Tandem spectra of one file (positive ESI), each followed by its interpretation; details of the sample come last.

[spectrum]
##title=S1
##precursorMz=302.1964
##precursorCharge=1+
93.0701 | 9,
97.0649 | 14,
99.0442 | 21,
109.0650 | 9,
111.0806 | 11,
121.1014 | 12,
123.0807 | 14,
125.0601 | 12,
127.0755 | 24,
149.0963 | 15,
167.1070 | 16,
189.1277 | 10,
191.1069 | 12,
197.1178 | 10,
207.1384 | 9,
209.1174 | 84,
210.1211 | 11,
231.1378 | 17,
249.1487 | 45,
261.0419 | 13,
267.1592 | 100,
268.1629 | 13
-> Likely formula C15H24O5 ([M+NH4]+, ion C15H28NO5+). Observed at 183 s.

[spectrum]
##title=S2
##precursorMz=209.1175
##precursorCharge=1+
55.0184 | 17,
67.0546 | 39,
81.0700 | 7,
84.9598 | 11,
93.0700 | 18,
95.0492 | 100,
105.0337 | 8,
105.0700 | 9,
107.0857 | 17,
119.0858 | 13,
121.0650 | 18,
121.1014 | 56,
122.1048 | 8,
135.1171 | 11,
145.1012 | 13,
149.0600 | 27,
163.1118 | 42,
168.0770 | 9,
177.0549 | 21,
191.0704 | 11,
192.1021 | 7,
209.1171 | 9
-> Composition C12H17O3+; not identified further. Observed at 183 s.

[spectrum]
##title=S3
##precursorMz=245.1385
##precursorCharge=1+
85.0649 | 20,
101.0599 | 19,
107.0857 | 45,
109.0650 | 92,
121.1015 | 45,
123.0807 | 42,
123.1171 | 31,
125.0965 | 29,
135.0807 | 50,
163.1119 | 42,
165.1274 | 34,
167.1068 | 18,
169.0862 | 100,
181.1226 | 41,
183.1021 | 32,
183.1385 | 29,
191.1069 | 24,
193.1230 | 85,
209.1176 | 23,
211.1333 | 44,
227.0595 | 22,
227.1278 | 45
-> Composition C12H21O5+; not identified further. Observed at 184 s.

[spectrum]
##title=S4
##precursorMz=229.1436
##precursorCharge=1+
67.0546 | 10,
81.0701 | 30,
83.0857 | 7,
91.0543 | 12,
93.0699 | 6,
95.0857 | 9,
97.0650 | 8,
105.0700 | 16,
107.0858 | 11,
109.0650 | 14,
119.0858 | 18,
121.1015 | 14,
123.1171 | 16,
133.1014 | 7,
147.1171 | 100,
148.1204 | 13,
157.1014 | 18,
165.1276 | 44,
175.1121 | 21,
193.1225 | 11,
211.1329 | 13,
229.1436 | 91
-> C12H20O4, [M+H]+: FA 12:2;O2 or an isomer (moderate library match). The places of the oxygens and of any double bond are not determined. Belongs to fatty acid. Observed at 186 s.

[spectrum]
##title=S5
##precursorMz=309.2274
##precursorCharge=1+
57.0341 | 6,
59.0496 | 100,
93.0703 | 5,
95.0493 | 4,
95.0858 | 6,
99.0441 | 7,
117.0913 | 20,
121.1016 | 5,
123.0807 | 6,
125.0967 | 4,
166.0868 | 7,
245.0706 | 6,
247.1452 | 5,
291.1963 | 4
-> Likely formula C15H32O6 ([M+H]+, ion C15H33O6+). Likely class: Organooxygen compounds. Observed at 188 s.
Possible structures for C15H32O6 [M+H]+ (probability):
30% PPG (5), CC(O)COC(C)COC(C)COC(C)COC(C)CO
5% CC(O)COCC(C)OC(C)COCC(C)OC(C)CO
5% 2-[2,3-bis(1-hydroxypropan-2-yloxy)hexoxy]propan-1-ol, CCCC(OC(C)CO)C(COC(C)CO)OC(C)CO
3% CC(O)COC(C)COCC(C)OCC(C)OCC(C)O
57% not listed

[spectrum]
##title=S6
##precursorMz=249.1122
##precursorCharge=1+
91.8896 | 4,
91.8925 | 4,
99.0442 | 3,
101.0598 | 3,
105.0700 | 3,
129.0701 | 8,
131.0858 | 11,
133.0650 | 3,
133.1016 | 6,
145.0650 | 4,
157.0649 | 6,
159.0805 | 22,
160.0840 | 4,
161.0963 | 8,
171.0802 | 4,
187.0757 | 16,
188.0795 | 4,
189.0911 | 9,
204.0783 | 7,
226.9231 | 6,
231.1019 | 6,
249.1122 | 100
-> Composition C14H17O4+; not identified further. Observed at 190 s.

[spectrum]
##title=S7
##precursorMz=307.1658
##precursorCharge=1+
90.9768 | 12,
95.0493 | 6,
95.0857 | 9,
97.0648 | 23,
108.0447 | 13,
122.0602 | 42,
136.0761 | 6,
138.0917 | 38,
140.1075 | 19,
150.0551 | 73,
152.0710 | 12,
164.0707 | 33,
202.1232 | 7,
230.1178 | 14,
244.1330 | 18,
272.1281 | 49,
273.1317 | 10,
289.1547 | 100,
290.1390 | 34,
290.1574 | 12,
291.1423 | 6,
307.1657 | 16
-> Composition C16H23N2O4+; not identified further. Observed at 193 s.

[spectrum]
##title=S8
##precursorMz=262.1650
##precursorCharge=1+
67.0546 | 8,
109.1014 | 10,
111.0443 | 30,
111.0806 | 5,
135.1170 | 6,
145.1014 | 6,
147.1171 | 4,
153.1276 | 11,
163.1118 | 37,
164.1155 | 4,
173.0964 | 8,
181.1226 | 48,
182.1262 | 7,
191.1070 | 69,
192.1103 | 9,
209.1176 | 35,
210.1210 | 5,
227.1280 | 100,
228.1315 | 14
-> Likely formula C12H20O5 ([M+NH4]+, ion C12H24NO5+). Observed at 196 s.
Possible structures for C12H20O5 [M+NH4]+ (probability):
30% 4-Oxododecanedioic acid, O=C(O)CCCCCCCC(=O)CCC(=O)O
4% 6-Oxododecanedioic acid, O=C(O)CCCCCC(=O)CCCCC(=O)O
66% not listed

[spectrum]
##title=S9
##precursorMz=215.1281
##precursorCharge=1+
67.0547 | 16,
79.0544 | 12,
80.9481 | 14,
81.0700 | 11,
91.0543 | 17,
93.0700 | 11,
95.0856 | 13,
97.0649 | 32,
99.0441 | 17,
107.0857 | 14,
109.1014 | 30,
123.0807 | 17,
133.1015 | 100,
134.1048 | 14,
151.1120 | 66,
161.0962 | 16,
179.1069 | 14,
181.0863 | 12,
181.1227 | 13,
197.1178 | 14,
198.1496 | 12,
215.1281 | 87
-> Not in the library, but it fragments like Dodecanedioic acid (O=C(O)CCCCCCCCCCC(=O)O) offset by -16.0313 = -CH4. Formula C11H18O4, [M+H]+. Treat the relationship as a lead only. Observed at 199 s.

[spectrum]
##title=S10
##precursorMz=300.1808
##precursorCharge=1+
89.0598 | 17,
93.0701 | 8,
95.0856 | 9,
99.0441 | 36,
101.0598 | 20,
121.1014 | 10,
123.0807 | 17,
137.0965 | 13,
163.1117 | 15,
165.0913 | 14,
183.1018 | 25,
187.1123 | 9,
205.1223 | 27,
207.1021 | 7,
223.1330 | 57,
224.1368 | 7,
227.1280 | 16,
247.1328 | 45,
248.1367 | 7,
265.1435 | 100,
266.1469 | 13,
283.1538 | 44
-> Likely formula C15H22O5 ([M+NH4]+, ion C15H26NO5+). Observed at 200 s.

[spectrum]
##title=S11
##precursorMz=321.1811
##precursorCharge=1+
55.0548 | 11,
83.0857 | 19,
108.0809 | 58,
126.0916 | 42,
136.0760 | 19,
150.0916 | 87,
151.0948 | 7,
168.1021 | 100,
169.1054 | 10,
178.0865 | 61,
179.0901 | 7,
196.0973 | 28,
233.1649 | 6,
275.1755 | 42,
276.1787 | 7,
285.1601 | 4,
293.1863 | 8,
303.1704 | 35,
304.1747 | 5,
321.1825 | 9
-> Likely formula C17H24N2O4 ([M+H]+, ion C17H25N2O4+). Observed at 201 s.

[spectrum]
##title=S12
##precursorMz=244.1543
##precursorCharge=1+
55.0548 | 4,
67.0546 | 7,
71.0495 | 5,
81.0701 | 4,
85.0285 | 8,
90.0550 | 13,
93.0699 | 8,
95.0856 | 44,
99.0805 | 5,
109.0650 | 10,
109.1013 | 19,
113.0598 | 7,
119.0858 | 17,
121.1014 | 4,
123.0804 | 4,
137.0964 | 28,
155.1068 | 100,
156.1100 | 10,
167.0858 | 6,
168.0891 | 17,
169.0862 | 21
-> Composition C12H22NO4+; not identified further. Observed at 203 s.

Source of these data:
Organism: Homo sapiens
Mass spectrometer: Q Exactive
Study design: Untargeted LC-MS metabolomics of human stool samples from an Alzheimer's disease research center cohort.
Sample: material: stool
Study: U19 Stanford ADRC Samples
Tags: metabolomics, stool samples
